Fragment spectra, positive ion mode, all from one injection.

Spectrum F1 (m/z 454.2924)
62.063 → 2
155.010 → 2
216.063 → 1
239.235 → 1
282.278 → 7 "C18H36NO+"
313.274 → 86 "C19H37O3+"
367.284 → 3
393.241 → 6 "C19H38O6P+ (C2H7NO lost)"
426.358 → 94
436.282 → 26 "C21H43NO6P+ (H2O lost)"
454.292 → 100 "C21H45NO7P+ (precursor)"
Annotation: [M+H]+ of LPE 16:0, C21H44NO7P (rule-based lipid annotation). Elutes at 1.7 min.

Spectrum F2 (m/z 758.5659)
184.072 → 25 "C5H15NO4P+"
445.365 → 1
463.377 → 1
573.492 → 1
611.506 → 1
617.459 → 1
617.516 → 1
750.147 → 1
752.525 → 35
752.654 → 1
756.168 → 1
758.569 → 100 "C42H81NO8P+ (precursor)"
Annotation: phosphatidylcholine; PC 34:2; C42H80NO8P; [M+H]+. Only the total of carbons and double bonds is known. Elutes at 5.0 min.

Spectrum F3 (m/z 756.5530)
86.097 → 1
125.000 → 1
184.073 → 41 "C5H15NO4P+"
518.323 → 1
577.519 → 2 "C37H69O4+"
597.489 → 1
705.578 → 1
738.515 → 1
754.164 → 4
756.551 → 100 "C42H79NO8P+ (precursor)"
Annotation: Fragments are those of a phosphatidylcholine. Mass fits PC 34:3, C42H78NO8P, as [M+H]+. Only the total of carbons and double bonds is known. Elutes at 5.8 min.

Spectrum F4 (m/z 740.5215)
203.180 → 2
239.238 → 2
269.227 → 1
313.275 → 17 "C19H37O3+"
330.279 → 2
361.273 → 1
367.285 → 1
575.503 → 14 "C37H67O4+"
597.607 → 2
599.502 → 100 "C39H67O4+"
738.180 → 1
740.520 → 56 "C41H75NO8P+ (precursor)"
Annotation: PE 36:4, C41H74NO8P, [M+H]+; phosphatidylethanolamine by its class-specific fragments. Sum composition; the individual chains are not resolved. Elutes at 6.4 min.

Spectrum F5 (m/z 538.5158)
147.070 → 2
149.042 → 1
150.048 → 1
252.269 → 8 "C17H34N+"
256.266 → 2
264.270 → 100 "C18H34N+"
282.281 → 16 "C18H36NO+"
283.039 → 2
299.061 → 1
301.055 → 3
301.072 → 3
417.039 → 3
490.506 → 6
502.493 → 4
502.518 → 2
505.118 → 2
520.511 → 96 "C34H66NO2+ (H2O lost)"
521.141 → 3
Annotation: Fragments are those of a ceramide. Mass fits Cer 18:1;O2/16:0, C34H67NO3, as [M+H]+. Double-bond positions are not determined. Elutes at 6.8 min.

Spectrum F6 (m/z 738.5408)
203.178 → 2
269.225 → 1
280.299 → 2 "C19H38N+"
293.284 → 1
341.304 → 2 "C21H41O3+"
361.273 → 38 "C23H37O3+"
378.276 → 23 "C19H41NO4P+"
452.311 → 1
484.281 → 3 "C25H43NO6P+"
597.521 → 12
627.532 → 18 "C41H71O4+"
720.530 → 2 "C42H75NO6P+ (H2O lost)"
736.206 → 1
738.541 → 100 "C42H77NO7P+ (precursor)"
Annotation: Likely formula C42H76NO7P ([M+H]+, ion C42H77NO7P+). Likely class: Glycerophospholipids. Elutes at 6.9 min.

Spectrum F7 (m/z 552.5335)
252.269 → 12 "C17H34N+"
264.269 → 100 "C18H34N+"
270.280 → 3
282.280 → 18 "C18H36NO+"
504.513 → 6 "C34H66NO+ (CH4O2 lost)"
516.513 → 19 "C35H66NO+ (2 H2O lost)"
532.838 → 2
534.523 → 95 "C35H68NO2+ (H2O lost)"
552.534 → 23 "C35H70NO3+ (precursor)"
Annotation: Cer 18:1;O2/17:0, C35H69NO3, [M+H]+; ceramide by its class-specific fragments. Elutes at 7.1 min.

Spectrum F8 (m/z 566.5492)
252.268 → 15 "C17H34N+"
264.268 → 100 "C18H34N+"
282.279 → 24 "C18H36NO+"
284.294 → 4 "C18H38NO+"
518.530 → 8 "C35H68NO+ (CH4O2 lost)"
530.529 → 27 "C36H68NO+ (2 H2O lost)"
546.809 → 3
548.539 → 97 "C36H70NO2+ (H2O lost)"
566.550 → 26 "C36H72NO3+ (precursor)"
Annotation: Lipid: Cer 18:1;O2/18:0 (C36H71NO3, [M+H]+). Double-bond positions are not determined. Elutes at 7.4 min.

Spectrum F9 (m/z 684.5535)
171.116 → 1
201.163 → 1
211.148 → 1
213.164 → 1
215.180 → 1
223.147 → 1
227.180 → 2
265.252 → 2
269.227 → 1
283.263 → 4
293.227 → 6 "C22H29+"
311.237 → 11 "C22H31O+"
311.296 → 3
339.290 → 90 "C21H39O3+"
385.274 → 17 "C25H37O3+"
549.488 → 1
549.542 → 1
638.609 → 22
649.518 → 11 "C43H69O4+ (H2O + NH3 lost)"
667.529 → 22 "C43H71O5+ (NH3 lost)"
682.397 → 1
684.556 → 100 "C43H74NO5+ (precursor)"
Annotation: DG 18:1_22:6, C43H70O5, [M+NH4]+; diacylglycerol by its class-specific fragments. Elutes at 7.5 min.

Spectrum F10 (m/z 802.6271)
184.073 → 17 "C5H15NO4P+"
603.534 → 1
658.582 → 1
742.502 → 1
744.574 → 1
759.528 → 2
799.667 → 14
800.095 → 1
802.629 → 100 "C45H89NO8P+ (precursor)"
Annotation: Level 3: PC 37:1 | C45H88NO8P | [M+H]+. Sum composition; the individual chains are not resolved. Elutes at 7.5 min.

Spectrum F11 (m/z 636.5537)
245.226 → 2
263.237 → 4
265.252 → 2
313.272 → 3
337.274 → 65 "C21H37O3+"
339.290 → 73 "C21H39O3+"
527.481 → 1
575.498 → 2
578.516 → 2
601.518 → 100 "C39H69O4+ (H2O + NH3 lost)"
613.546 → 2
619.529 → 31 "C39H71O5+ (NH3 lost)"
636.555 → 71 "C39H74NO5+ (precursor)"
Annotation: diacylglycerol; DG 18:1_18:2; C39H70O5; [M+NH4]+. Chain lengths come from the fragments; sn-positions and double-bond positions are open. Elutes at 7.6 min.

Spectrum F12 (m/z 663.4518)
327.079 → 5
383.141 → 12 "C22H24O4P+"
439.203 → 26 "C26H32O4P+"
493.706 → 1
495.265 → 64 "C30H40O4P+"
549.586 → 2
551.327 → 82 "C34H48O4P+"
605.473 → 2
607.389 → 100 "C38H56O4P+ (C4H8 lost)"
643.525 → 2
644.531 → 1
661.360 → 4
661.559 → 2
663.452 → 95 "C42H64O4P+ (precursor)"
Annotation: Neutral formula C42H63O4P ([M+H]+); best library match Tris(2,4-di-tert-butylphenyl)phosphate, SMILES CC(C)(C)c1ccc(OP(=O)(Oc2ccc(C(C)(C)C)cc2C(C)(C)C)Oc2ccc(C(C)(C)C)cc2C(C)(C)C)c(C(C)(C)C)c1. (Organic acids and derivatives > Organic phosphoric acids and derivatives). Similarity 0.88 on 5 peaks. Elutes at 7.6 min.

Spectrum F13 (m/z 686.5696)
201.163 → 1
215.180 → 2
265.254 → 1
295.242 → 3
313.253 → 9 "C22H33O+"
337.274 → 1
339.290 → 32 "C21H39O3+"
387.289 → 23 "C25H39O3+"
601.513 → 2
641.510 → 100
651.532 → 12 "C43H71O4+ (H2O + NH3 lost)"
669.543 → 37 "C43H73O5+ (NH3 lost)"
686.570 → 65 "C43H76NO5+ (precursor)"
Annotation: [M+NH4]+ of DG 18:1_22:5, C43H72O5 (rule-based lipid annotation). Double-bond positions are not determined. Elutes at 7.6 min.

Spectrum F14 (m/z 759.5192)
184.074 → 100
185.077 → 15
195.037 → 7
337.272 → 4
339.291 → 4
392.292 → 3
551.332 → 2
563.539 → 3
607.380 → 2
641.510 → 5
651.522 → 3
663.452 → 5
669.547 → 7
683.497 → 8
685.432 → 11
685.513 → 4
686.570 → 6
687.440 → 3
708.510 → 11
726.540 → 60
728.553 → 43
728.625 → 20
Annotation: Unknown. Elutes at 7.7 min.

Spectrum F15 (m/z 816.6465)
184.073 → 19 "C5H15NO4P+"
185.075 → 1
186.078 → 1
618.608 → 1
636.615 → 1
758.568 → 4 "C42H81NO8P+ (C4H10 lost)"
766.565 → 1
766.657 → 1
784.583 → 19
798.677 → 3
814.064 → 1
816.651 → 100 "C46H91NO8P+ (precursor)"
Annotation: Level 3: PC 38:1 | C46H90NO8P | [M+H]+. Elutes at 7.9 min.

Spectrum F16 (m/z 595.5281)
195.036 → 7
237.083 → 10
239.237 → 4
247.241 → 1
257.247 → 2
264.268 → 8
265.253 → 3
265.272 → 8
282.280 → 1
283.285 → 2
313.274 → 56 "C19H37O3+"
339.290 → 55 "C21H39O3+"
429.373 → 2
559.564 → 3
577.520 → 100 "C37H69O4+ (H2O lost)"
577.571 → 19
595.529 → 54 "C37H71O5+ (precursor)"
Annotation: Best ion formula, uncertain: C37H71O5+. Elutes at 7.9 min.

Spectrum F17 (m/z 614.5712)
239.236 → 2
267.268 → 1
313.274 → 60 "C19H37O3+"
341.305 → 61 "C21H41O3+"
577.705 → 1
579.532 → 100 "C37H71O4+ (H2O + NH3 lost)"
597.544 → 7 "C37H73O5+ (NH3 lost)"
614.570 → 27 "C37H76NO5+ (precursor)"
Annotation: Level 3: DG 16:0_18:0 | C37H72O5 | [M+NH4]+. The spectrum gives chain length, not branching or attachment site. Elutes at 8.3 min.

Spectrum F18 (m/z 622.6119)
252.268 → 4 "C17H34N+"
264.269 → 46 "C18H34N+"
265.271 → 4
282.279 → 7 "C18H36NO+"
340.357 → 1
574.592 → 2
586.591 → 10 "C40H76NO+ (2 H2O lost)"
587.591 → 1
604.601 → 100 "C40H78NO2+ (H2O lost)"
605.549 → 44
622.611 → 20 "C40H80NO3+ (precursor)"
Annotation: Fragments are those of a ceramide. Mass fits Cer 18:1;O2/22:0, C40H79NO3, as [M+H]+. Double-bond positions are not determined. Elutes at 8.4 min.

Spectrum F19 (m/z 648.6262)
252.268 → 3
262.253 → 3
264.269 → 37 "C18H34N+"
282.280 → 6 "C18H36NO+"
600.606 → 3
612.608 → 9 "C42H78NO+ (2 H2O lost)"
630.617 → 100 "C42H80NO2+ (H2O lost)"
631.621 → 13
644.594 → 19
648.628 → 27 "C42H82NO3+ (precursor)"
Annotation: Lipid: Cer 18:1;O2/24:1 (C42H81NO3, [M+H]+). Double-bond positions are not determined. Elutes at 8.5 min.

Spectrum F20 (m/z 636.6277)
250.253 → 2
252.268 → 4
264.269 → 42 "C18H34N+"
282.279 → 6 "C18H36NO+"
354.372 → 1
588.606 → 2
600.606 → 10 "C41H78NO+ (2 H2O lost)"
618.616 → 100 "C41H80NO2+ (H2O lost)"
636.626 → 18 "C41H82NO3+ (precursor)"
Annotation: Fragments are those of a ceramide. Mass fits Cer 18:1;O2/23:0, C41H81NO3, as [M+H]+. Elutes at 8.7 min.

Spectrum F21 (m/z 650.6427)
252.269 → 4
264.269 → 39 "C18H34N+"
282.279 → 6 "C18H36NO+"
368.390 → 1
602.623 → 2
614.622 → 10 "C42H80NO+ (2 H2O lost)"
632.633 → 100 "C42H82NO2+ (H2O lost)"
650.645 → 18 "C42H84NO3+ (precursor)"
Annotation: Head-group and chain ions give ceramide: Cer 18:1;O2/24:0, C42H83NO3, [M+H]+. Elutes at 8.9 min.

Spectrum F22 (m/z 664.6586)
252.268 → 3
264.268 → 39 "C18H34N+"
278.284 → 2
282.279 → 5 "C18H36NO+"
382.405 → 1
575.505 → 2
616.640 → 2
628.637 → 9 "C43H82NO+ (2 H2O lost)"
646.648 → 100 "C43H84NO2+ (H2O lost)"
664.659 → 15 "C43H86NO3+ (precursor)"
Annotation: Fragments are those of a ceramide. Mass fits Cer 18:1;O2/25:0, C43H85NO3, as [M+H]+. Double-bond positions are not determined. Elutes at 9.1 min.

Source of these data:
Sample origin: Rattus norvegicus
Preparation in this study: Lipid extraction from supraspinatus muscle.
Study design: Rats received bilateral rotator cuff tears of the supraspinatus muscle. Muscle lipidomes were profiled at 0, 10, 30 and 60 days after surgery to follow changes over time.
Material: supraspinatus muscle
Health: rotator cuff tear
Setting: left shoulder
Time: 60 days after surgery
Project: Metabolomics Workbench ST000666 - GNPS - Rat Rotator Cuff Lipidomics
Keywords: Metabolomics Workbench, ST000666, MS analysis
MassIVE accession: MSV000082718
